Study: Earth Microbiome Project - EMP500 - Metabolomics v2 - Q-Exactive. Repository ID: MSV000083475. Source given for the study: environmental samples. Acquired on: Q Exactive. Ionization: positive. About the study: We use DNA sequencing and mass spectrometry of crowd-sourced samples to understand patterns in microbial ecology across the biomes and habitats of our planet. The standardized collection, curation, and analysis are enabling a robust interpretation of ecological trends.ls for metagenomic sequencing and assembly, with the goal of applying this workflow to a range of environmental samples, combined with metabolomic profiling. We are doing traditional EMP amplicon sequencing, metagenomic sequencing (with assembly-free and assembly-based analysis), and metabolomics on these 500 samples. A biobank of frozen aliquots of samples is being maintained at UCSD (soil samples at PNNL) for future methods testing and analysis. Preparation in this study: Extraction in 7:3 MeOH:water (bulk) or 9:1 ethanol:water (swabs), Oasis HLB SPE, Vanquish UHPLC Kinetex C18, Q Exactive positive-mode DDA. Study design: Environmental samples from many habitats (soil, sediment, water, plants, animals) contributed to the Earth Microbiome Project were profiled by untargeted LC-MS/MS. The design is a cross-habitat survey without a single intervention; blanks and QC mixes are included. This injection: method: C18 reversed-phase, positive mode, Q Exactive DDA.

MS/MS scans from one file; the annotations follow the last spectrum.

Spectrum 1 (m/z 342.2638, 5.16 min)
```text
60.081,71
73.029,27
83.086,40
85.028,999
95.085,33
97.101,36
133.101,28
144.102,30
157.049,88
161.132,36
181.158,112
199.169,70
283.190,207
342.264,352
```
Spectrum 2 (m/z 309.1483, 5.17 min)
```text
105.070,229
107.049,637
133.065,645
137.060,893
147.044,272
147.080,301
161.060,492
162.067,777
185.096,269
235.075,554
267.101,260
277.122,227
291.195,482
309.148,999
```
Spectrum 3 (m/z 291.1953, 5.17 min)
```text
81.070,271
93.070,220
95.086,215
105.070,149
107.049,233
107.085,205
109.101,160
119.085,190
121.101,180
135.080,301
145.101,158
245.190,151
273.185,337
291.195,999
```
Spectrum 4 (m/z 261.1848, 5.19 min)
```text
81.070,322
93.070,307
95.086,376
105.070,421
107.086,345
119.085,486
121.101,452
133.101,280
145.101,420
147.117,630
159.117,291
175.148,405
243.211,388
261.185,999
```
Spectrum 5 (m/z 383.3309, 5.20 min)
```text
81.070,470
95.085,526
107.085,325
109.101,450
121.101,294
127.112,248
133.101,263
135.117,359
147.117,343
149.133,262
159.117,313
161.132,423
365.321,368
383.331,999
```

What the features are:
1 (342.2638): [M+H]+ of CAR 12:1, C19H35NO4 (rule-based lipid annotation). Double-bond position and branching are not determined.
Fragment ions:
- 342.264 C19H36NO4+ (precursor)
- 283.190 C16H27O4+ loss of C3H9N
- 199.169 C12H23O2+ loss of C7H13NO2
- 181.158 C12H21O+ loss of C7H15NO3
- 157.049 C7H9O4+ loss of C12H27N
- 85.028 C4H5O2+
- 83.086 C6H11+
- 60.081 C3H10N+
2 (309.1483): Ion formula C20H21O3+; adduct and structure open.
Fragment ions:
- 309.148 C20H21O3+ (precursor)
- 277.122 C19H17O2+ loss of CH4O
- 267.101 C17H15O3+ loss of C3H6
- 235.075 C16H11O2+ loss of C4H10O
- 185.096 C13H13O+ loss of C7H8O2
- 162.067 C10H10O2+•
- 161.060 C10H9O2+ loss of C10H12O
- 147.080 C10H11O+ loss of C10H10O2
- 147.044 C9H7O2+ loss of C11H14O
- 137.060 C8H9O2+ loss of C12H12O
- 133.065 C9H9O+ loss of C11H12O2
- 107.049 C7H7O+
- 105.070 C8H9+
3 (291.1953): Level 3: related to FA 18:4, with +O -H2 (+13.9793 Da). So [M+H]+ of C18H26O3. Suggests CH2 oxidized to a carbonyl. The link is tentative.
Fragment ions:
- 291.195 C18H27O3+ (precursor)
- 273.185 C18H25O2+ loss of H2O
- 145.101 C11H13+ loss of C7H14O3
- 135.080 C9H11O+ loss of C9H16O2
- 121.101 C9H13+ loss of C9H14O3
- 119.085 C9H11+ loss of C9H16O3
- 109.101 C8H13+ loss of C10H14O3
- 107.085 C8H11+ loss of C10H16O3
- 107.049 C7H7O+ loss of C11H20O2
- 105.070 C8H9+ loss of C10H18O3
- 95.086 C7H11+ loss of C11H16O3
- 93.070 C7H9+ loss of C11H18O3
- 81.070 C6H9+
4 (261.1848): Ion formula C17H25O2+; adduct and structure open.
Fragment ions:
- 261.185 C17H25O2+ (precursor)
- 175.148 C13H19+ loss of C4H6O2
- 159.117 C12H15+ loss of C5H10O2
- 147.117 C11H15+ loss of C6H10O2
- 145.101 C11H13+ loss of C6H12O2
- 133.101 C10H13+ loss of C7H12O2
- 121.101 C9H13+ loss of C8H12O2
- 119.085 C9H11+ loss of C8H14O2
- 107.086 C8H11+ loss of C9H14O2
- 105.070 C8H9+ loss of C9H16O2
- 95.086 C7H11+ loss of C10H14O2
- 93.070 C7H9+ loss of C10H16O2
- 81.070 C6H9+ loss of C11H16O2
5 (383.3309): Ion formula C27H43O+; adduct and structure open.
Fragment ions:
- 383.331 C27H43O+ (precursor)
- 365.321 C27H41+ loss of H2O
- 161.132 C12H17+
- 159.117 C12H15+
- 149.133 C11H17+
- 147.117 C11H15+
- 135.117 C10H15+
- 133.101 C10H13+
- 127.112 C8H15O+
- 121.101 C9H13+
- 109.101 C8H13+
- 107.085 C8H11+
- 95.085 C7H11+
- 81.070 C6H9+
Candidates, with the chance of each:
- 8% 24-oxocholesterol (LMST01010133), CC(C)C(=O)CCC(C)C1CCC2C3CC=C4CC(O)CCC4(C)C3CCC12C as [M+H-H2O]+
- 6% CC(CCCC1(O)CC1)C1CCC2C3CC=C4CC(O)CCC4(C)C3CCC12C as [M+H-H2O]+
- 5% Dihydroxycholesterol, CC(CCCC(C)C1CCC2C3CC=C4CC(O)CCC4(C)C3CCC12C)C(O)O as [M+H-2H2O]+
- 4% 25-epoxycholesterol, CC(CCC1OC1(C)C)C1CCC2C3CC=C4CC(O)CCC4(C)C3CCC12C as [M+H-H2O]+
- 3% CC(CCC(=O)C(C)(C)O)C1CCC2C3CC=C4CCCCC4(C)C3CCC12C as [M+H-H2O]+ (in silico)
- 74% other
